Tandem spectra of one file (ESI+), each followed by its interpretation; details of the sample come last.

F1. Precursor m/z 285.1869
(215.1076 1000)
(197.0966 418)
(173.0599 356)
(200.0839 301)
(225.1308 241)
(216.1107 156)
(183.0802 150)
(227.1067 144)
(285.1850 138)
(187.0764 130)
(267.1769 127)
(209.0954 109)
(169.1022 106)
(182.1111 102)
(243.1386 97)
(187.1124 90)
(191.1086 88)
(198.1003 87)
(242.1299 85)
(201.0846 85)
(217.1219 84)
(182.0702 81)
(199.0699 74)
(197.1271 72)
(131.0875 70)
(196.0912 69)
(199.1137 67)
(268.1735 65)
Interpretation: Main product ions: 215.1076 C14H15O2+, 197.0966 C14H13O+, 183.0802 C13H11O+, 173.0599 C11H9O2+. The ion is C19H25O2+. Retention time: 377 s.

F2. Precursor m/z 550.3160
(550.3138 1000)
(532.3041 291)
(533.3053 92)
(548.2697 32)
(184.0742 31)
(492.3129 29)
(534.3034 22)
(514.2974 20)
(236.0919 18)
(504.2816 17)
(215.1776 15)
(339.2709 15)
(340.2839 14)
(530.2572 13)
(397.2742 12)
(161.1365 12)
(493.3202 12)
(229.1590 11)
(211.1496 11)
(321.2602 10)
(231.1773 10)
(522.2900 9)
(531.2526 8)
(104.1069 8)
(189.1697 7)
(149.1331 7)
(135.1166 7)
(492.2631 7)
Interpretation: Peaks explained: 532.3041 C31H43NNaO5+, 492.3129 C31H42NO4+, 397.2742 C26H37O3+, 236.0919 C12H14NO4+, 184.0742 C10H11NNaO+. C31H45NNaO6+; most likely C31H45NO6 as [M+Na]+. No structure assigned. Class: Steroids and steroid derivatives. Retention time: 385 s.
Structure candidates for C31H45NO6 [M+Na]+, most likely first: CC(CCC(=O)Nc1ccc(O)c(C(=O)O)c1)C1CCC2C3C(O)CC4CC(O)CCC4(C)C3CCC12C, p=0.11; CC(CCC(=O)Nc1ccc(O)c(C(=O)O)c1)C1CCC2C3CCC4CC(O)CCC4(C)C3CC(O)C12C (in silico), p=0.11; CC(CCC(=O)c1ccc(O)c(C(=O)O)c1N)C1CCC2C3C(O)CC4CC(O)CCC4(C)C3CCC12C, p=0.03; something else, p=0.75

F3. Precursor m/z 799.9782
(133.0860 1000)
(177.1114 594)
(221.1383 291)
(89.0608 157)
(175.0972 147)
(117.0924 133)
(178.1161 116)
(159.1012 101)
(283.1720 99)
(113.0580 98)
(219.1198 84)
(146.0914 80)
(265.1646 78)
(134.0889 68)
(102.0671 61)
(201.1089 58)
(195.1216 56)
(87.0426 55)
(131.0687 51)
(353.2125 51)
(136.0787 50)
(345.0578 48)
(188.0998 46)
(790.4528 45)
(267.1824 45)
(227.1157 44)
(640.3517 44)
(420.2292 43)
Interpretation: Unknown. Retention time: 195 s.

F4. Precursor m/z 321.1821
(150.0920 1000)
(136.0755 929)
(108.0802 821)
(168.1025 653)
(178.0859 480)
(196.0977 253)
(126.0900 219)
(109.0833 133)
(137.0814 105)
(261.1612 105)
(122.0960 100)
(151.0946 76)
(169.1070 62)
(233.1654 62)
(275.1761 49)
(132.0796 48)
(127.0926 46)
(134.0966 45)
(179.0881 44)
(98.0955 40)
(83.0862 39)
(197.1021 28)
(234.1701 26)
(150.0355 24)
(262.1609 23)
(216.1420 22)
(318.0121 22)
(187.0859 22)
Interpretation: Assigned ions: 196.0977 C10H14NO3+, 178.0859 C10H12NO2+, 168.1025 C9H14NO2+, 150.0920 C9H12NO+, 136.0755 C8H10NO+, 108.0802 C7H10N+. C17H25N2O4+; most likely C17H24N2O4 as [M+H]+. No structure assigned. Retention time: 155 s.

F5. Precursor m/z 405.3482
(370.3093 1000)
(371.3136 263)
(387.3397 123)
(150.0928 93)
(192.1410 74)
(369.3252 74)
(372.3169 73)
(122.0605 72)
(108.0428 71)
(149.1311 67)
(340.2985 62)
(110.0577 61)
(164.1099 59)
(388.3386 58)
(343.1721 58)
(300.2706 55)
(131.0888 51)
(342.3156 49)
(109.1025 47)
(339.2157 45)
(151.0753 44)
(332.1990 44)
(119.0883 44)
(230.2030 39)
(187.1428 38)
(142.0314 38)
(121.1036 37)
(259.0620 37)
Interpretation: Assigned ions: 370.3093 C25H40NO+, 369.3252 C25H41N2+, 122.0605 C7H8NO+. The ion is C25H45N2O2+. Retention time: 415 s.
Structure candidates for C25H41NO2 [M+NH4]+, most likely first: CNC(=O)CCC(C)C1CCC2C3CC=C4CC(O)CCC4(C)C3CCC12C, p=0.06; CCC1C(O)C2C3CCC(C(C)CC#N)C3(C)CCC2C2(C)CCC(O)CC12, p=0.06; something else, p=0.88

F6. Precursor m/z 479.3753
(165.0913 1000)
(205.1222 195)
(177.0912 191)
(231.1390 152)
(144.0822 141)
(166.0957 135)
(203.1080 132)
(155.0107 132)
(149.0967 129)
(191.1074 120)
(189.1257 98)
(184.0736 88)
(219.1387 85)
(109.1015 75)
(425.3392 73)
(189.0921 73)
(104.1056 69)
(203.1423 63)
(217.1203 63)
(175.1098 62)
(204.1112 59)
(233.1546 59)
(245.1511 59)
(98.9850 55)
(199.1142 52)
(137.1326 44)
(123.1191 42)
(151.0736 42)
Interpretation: Assigned ions: 205.1222 C13H17O2+, 177.0912 C11H13O2+, 165.0913 C10H13O2+. C29H51O5+; most likely C29H50O5 as [M+H]+. No structure assigned. Class: Prenol lipids. Retention time: 456 s.
Structure candidates for C29H50O5 [M+H]+, most likely first: Cc1c(C)c2c(c(C)c1O)CCC(C)(CCCC(C)CCCC(C)(O)CCC(O)C(C)(C)O)O2, p=0.29; Cc1c(C)c2c(c(C)c1O)CCC(C)(CCCC(CO)CCCC(CO)CCCC(C)CO)O2, p=0.09; CCC(O)C(O)CCC(C)(O)CCCC(C)CCCC1(C)CCc2c(C)c(O)c(C)c(C)c2O1, p=0.08; something else, p=0.54

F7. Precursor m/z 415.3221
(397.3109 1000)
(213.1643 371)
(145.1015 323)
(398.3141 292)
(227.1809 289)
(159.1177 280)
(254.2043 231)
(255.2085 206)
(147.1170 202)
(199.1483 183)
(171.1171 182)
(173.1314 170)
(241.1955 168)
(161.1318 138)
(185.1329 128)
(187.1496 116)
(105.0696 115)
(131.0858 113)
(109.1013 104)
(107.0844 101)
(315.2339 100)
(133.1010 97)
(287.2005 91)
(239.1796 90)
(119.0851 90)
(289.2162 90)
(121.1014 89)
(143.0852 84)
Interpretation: Losses: H2O (water) to 397.3109. Neutral formula C27H46O5 ([M+H-2H2O]+); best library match trihydroxycholestanoic acid, SMILES CC(CCCC(C)C1CCC2C3C(O)CC4CC(O)CCC4(C)C3CC(O)C12C)C(=O)O. Belongs to Lipids and lipid-like molecules / Steroids and steroid derivatives. Retention time: 378 s.

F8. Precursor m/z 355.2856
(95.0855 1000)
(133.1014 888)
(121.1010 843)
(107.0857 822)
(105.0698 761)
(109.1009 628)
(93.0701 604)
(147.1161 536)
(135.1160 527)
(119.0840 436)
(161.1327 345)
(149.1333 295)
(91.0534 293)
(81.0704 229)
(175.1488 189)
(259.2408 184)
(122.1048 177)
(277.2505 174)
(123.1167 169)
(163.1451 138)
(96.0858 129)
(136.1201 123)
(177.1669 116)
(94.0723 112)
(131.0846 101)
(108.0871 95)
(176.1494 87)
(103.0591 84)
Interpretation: Assigned ions: 133.1014 C10H13+, 95.0855 C7H11+. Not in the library, but it fragments like Avocadene 2-acetate (C=CCCCCCCCCCCCC(O)CC(CO)OC(C)=O) offset by +26.0157 = +C2H2. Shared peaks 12, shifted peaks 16. That gives C21H38O4 ([M+H]+). The formula is firmer than the structure. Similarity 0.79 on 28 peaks. Retention time: 566 s.

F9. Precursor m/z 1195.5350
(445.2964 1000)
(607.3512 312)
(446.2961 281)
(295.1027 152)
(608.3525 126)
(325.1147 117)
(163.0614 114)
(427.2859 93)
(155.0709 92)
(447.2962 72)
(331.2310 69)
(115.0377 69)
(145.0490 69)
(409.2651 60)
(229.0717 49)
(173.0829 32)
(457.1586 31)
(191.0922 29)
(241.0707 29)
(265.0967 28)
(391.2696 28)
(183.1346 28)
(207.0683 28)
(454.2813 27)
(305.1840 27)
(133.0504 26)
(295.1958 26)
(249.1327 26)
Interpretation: Fragments: 445.2964 C27H41O5+, 427.2859 C27H39O4+, 325.1147 C12H21O10+, 295.1027 C11H19O9+. The ion is C55H87O28+. Class: Steroids and steroid derivatives. Retention time: 246 s.

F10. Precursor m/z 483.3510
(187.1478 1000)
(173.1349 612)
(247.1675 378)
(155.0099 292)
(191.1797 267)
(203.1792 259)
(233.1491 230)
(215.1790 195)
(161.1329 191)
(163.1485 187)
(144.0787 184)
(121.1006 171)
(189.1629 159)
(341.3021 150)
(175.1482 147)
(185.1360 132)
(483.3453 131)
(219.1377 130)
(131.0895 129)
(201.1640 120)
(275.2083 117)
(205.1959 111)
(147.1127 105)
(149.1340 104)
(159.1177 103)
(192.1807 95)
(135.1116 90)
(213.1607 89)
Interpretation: Fragment formulas: 203.1792 C15H23+, 191.1797 C14H23+, 187.1478 C14H19+. The ion is C31H47O4+. Class: Prenol lipids. Retention time: 501 s.

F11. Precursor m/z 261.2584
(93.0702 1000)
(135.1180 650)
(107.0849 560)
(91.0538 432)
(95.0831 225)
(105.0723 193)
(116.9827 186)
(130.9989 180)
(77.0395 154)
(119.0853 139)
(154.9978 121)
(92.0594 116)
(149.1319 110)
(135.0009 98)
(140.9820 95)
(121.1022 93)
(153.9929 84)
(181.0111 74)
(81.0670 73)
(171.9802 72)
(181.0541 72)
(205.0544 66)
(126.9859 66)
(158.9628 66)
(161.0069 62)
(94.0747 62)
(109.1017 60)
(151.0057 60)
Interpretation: Main product ions: 107.0849 C8H11+, 93.0702 C7H9+, 91.0538 C7H7+, 77.0395 C6H5+. The ion is C19H33+. Retention time: 643 s.

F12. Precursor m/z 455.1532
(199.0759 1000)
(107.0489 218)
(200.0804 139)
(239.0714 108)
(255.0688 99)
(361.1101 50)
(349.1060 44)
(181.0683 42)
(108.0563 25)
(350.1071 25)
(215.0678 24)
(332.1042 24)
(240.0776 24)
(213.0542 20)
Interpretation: Assigned ions: 239.0714 C15H11O3+, 199.0759 C13H11O2+, 107.0489 C7H7O+. C28H23O6+; most likely C28H22O6 as [M+H]+. No structure assigned. Retention time: 160 s.
Structure candidates for C28H22O6 [M+H]+, most likely first: epsilon-viniferin, Oc1ccc(C=Cc2cc(O)cc3c2C(c2cc(O)cc(O)c2)C(c2ccc(O)cc2)O3)cc1, p=0.30; Ampelopsin F, Oc1ccc(C2c3c(O)cc(O)cc3C3c4c(O)cc(O)cc4C2C3c2ccc(O)cc2)cc1, p=0.19; Pallidol, Oc1ccc(C2c3c(O)cc(O)cc3C3C(c4ccc(O)cc4)c4c(O)cc(O)cc4C23)cc1, p=0.11; Quadrangularin A, Oc1ccc(C=C2c3cc(O)cc(O)c3C(c3ccc(O)cc3)C2c2cc(O)cc(O)c2)cc1, p=0.09; Oc1ccc(C=Cc2cc(O)cc3c2C(c2ccc(O)cc2)C(c2cc(O)cc(O)c2)O3)cc1, p=0.06; something else, p=0.25

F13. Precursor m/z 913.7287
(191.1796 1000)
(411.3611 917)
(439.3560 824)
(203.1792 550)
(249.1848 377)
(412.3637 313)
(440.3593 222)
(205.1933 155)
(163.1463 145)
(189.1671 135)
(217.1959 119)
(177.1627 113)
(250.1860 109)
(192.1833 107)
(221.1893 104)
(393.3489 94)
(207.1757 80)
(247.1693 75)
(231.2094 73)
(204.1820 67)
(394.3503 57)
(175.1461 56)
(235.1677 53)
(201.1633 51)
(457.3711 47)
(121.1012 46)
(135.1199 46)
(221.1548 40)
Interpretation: Peaks explained: 411.3611 C29H47O+, 191.1796 C14H23+. The ion is C60H97O6+. Retention time: 620 s.

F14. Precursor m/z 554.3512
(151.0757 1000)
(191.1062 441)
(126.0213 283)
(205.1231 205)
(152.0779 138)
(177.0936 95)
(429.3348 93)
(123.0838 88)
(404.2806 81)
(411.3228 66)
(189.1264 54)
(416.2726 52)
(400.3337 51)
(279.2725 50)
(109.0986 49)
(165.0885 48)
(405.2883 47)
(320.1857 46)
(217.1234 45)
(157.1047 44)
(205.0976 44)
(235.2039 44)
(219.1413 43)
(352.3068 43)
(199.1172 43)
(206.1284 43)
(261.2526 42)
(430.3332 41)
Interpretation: Peaks explained: 429.3348 C28H45O3+, 205.1231 C13H17O2+, 191.1062 C12H15O2+, 177.0936 C8H17O2S+, 151.0757 C9H11O2+, 126.0213 C2H8NO3S+. C30H52NO6S+; most likely C30H51NO6S as [M+H]+. No structure assigned. Class: Prenol lipids. Retention time: 460 s.
Structure candidates for C30H51NO6S [M+H]+, most likely first: Cc1c(O)cc2c(c1C)OC(C)(CCCC(C)CCCC(C)CCCC(C)C(=O)NCCS(=O)(=O)O)CC2 (in silico), p=0.21; something else, p=0.79

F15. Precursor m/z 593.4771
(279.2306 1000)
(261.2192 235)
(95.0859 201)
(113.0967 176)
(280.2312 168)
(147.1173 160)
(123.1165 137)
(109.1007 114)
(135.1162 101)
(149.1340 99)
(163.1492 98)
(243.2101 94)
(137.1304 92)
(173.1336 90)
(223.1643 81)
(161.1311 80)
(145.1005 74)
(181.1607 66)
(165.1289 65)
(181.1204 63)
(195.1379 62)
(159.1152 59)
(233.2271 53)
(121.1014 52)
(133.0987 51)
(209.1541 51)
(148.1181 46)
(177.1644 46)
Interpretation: Peaks explained: 279.2306 C18H31O2+, 147.1173 C11H15+, 113.0967 C7H13O+, 95.0859 C7H11+. The ion is C36H65O6+. Class: Fatty Acyls. Retention time: 497 s.

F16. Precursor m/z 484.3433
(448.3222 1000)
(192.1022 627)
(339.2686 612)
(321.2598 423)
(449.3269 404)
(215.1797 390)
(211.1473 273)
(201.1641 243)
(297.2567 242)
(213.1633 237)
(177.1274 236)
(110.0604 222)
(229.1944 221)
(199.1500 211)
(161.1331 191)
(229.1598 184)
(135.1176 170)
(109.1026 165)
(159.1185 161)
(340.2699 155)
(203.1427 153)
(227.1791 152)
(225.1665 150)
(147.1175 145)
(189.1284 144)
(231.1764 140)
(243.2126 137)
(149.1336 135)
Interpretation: Peaks explained: 448.3222 C30H42NO2+, 192.1022 C11H14NO2+. C30H46NO4+; most likely C30H45NO4 as [M+H]+. No structure assigned. Class: Steroids and steroid derivatives. Retention time: 368 s.
Structure candidates for C30H45NO4 [M+H]+, most likely first: CC(CCC(=O)Nc1ccccc1O)C1CCC2C3CCC4CC(O)CCC4(C)C3CC(O)C12C (in silico), p=0.13; something else, p=0.87

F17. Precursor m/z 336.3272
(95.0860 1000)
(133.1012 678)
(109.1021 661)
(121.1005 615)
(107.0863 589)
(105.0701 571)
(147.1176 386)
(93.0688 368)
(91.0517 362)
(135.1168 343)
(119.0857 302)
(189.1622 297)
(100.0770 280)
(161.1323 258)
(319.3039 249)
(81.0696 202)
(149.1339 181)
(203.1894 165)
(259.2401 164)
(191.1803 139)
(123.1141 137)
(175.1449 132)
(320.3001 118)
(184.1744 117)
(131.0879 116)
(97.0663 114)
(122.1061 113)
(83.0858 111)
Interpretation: Main product ions: 133.1012 C10H13+, 121.1005 C9H13+, 109.1021 C8H13+, 107.0863 C8H11+, 105.0701 C8H9+, 95.0860 C7H11+. The ion is C22H42NO+. Retention time: 567 s.

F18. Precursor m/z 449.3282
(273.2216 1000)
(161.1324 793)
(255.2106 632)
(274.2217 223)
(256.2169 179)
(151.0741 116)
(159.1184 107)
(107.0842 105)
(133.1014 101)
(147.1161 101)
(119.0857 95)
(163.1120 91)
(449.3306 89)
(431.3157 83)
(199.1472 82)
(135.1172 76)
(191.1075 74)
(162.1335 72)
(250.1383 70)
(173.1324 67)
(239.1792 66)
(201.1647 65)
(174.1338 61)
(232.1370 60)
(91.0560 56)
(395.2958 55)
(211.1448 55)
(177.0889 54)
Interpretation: Assigned ions: 273.2216 C19H29O+, 255.2106 C19H27+, 161.1324 C12H17+, 147.1161 C11H15+, 133.1014 C10H13+, 119.0857 C9H11+. The ion is C27H45O5+. Retention time: 324 s.

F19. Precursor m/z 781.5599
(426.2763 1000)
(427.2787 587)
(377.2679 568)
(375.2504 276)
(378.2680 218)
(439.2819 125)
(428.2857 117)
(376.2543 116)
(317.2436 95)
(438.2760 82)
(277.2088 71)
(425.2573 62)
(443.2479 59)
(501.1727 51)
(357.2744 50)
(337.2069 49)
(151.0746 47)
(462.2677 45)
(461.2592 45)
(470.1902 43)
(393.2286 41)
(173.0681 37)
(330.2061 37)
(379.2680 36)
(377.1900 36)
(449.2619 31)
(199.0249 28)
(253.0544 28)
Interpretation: No confident match or formula. Retention time: 579 s.

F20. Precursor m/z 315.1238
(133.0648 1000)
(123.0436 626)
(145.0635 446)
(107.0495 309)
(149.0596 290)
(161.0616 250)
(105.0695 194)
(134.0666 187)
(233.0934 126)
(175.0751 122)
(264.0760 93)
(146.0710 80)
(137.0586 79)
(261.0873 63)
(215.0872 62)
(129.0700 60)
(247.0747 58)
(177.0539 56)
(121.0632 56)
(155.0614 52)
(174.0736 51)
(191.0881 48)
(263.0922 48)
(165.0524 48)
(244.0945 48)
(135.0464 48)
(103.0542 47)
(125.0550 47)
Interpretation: Assigned ions: 149.0596 C9H9O2+, 133.0648 C9H9O+, 123.0436 C7H7O2+, 107.0495 C7H7O+. C18H19O5+; most likely C18H18O5 as [M+H]+. No structure assigned. Class: Furanoid lignans. Retention time: 145 s.
Structure candidates for C18H18O5 [M+H]+, most likely first: 5-Hydroxyenterolactone, O=C1OCC(Cc2cccc(O)c2)C1Cc1cc(O)cc(O)c1, p=0.21; 4'-Hydroxyenterolactone, O=C1OCC(Cc2ccc(O)c(O)c2)C1Cc1cccc(O)c1, p=0.10; 4-Hydroxyenterolactone, O=C1OCC(Cc2cccc(O)c2)C1Cc1ccc(O)c(O)c1, p=0.08; 2-Hydroxyenterolactone, O=C1OCC(Cc2cccc(O)c2)C1Cc1cccc(O)c1O, p=0.04; 6-Hydroxyenterolactone, O=C1OCC(Cc2cccc(O)c2)C1Cc1cc(O)ccc1O, p=0.04; something else, p=0.53

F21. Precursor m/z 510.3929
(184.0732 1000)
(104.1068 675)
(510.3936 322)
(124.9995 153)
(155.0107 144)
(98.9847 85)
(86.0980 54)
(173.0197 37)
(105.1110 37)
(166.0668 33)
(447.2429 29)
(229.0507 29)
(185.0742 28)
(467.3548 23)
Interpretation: Characteristic ions: 184.0732 phosphocholine head group, 104.1068 choline. Tentative: LPC O-18:0 (C26H56NO6P, [M+H]+). The spectrum gives chain length, not branching or attachment site. Belongs to ether lysophosphatidylcholine. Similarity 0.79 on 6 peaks. Retention time: 537 s.

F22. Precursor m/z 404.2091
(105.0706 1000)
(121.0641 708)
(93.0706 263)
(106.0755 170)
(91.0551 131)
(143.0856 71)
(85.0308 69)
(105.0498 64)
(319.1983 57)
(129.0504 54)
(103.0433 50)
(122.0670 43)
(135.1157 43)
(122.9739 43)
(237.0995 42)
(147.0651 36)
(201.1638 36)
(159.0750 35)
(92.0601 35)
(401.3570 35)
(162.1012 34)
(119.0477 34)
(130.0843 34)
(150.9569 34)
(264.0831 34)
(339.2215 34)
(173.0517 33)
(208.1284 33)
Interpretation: C22H30NO6+; most likely C22H26O6 as [M+NH4]+. No structure assigned. Retention time: 293 s.
Structure candidates for C22H26O6 [M+NH4]+, most likely first: Cc1ccc(C2OC3COC(c4ccc(C)cc4)OC3C(C(O)CO)O2)cc1, p=0.26; Cc1ccc(C2OCC(C(O)C(O)C3COC(c4ccc(C)cc4)O3)O2)cc1, p=0.08; Cc1ccccc1C1OC2COC(c3ccccc3C)OC2C(C(O)CO)O1, p=0.05; Cc1ccc(C2OCC(C3OC(c4ccc(C)cc4)OC3C(O)CO)O2)cc1, p=0.05; something else, p=0.56

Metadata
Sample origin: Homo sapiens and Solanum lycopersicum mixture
Acquired on: maXis
Preparation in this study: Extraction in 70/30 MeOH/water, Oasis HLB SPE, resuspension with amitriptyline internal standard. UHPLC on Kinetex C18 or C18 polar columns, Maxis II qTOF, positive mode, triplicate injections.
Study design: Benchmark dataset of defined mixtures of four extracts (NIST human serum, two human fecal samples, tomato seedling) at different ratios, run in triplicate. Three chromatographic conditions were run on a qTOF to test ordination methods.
Sample metadata: material: mixture of human serum (NIST SRM 1950), human fecal extracts and tomato seedling extract; serum percent: 25; extract: 70/30 methanol/water, SPE Oasis HLB
Dataset: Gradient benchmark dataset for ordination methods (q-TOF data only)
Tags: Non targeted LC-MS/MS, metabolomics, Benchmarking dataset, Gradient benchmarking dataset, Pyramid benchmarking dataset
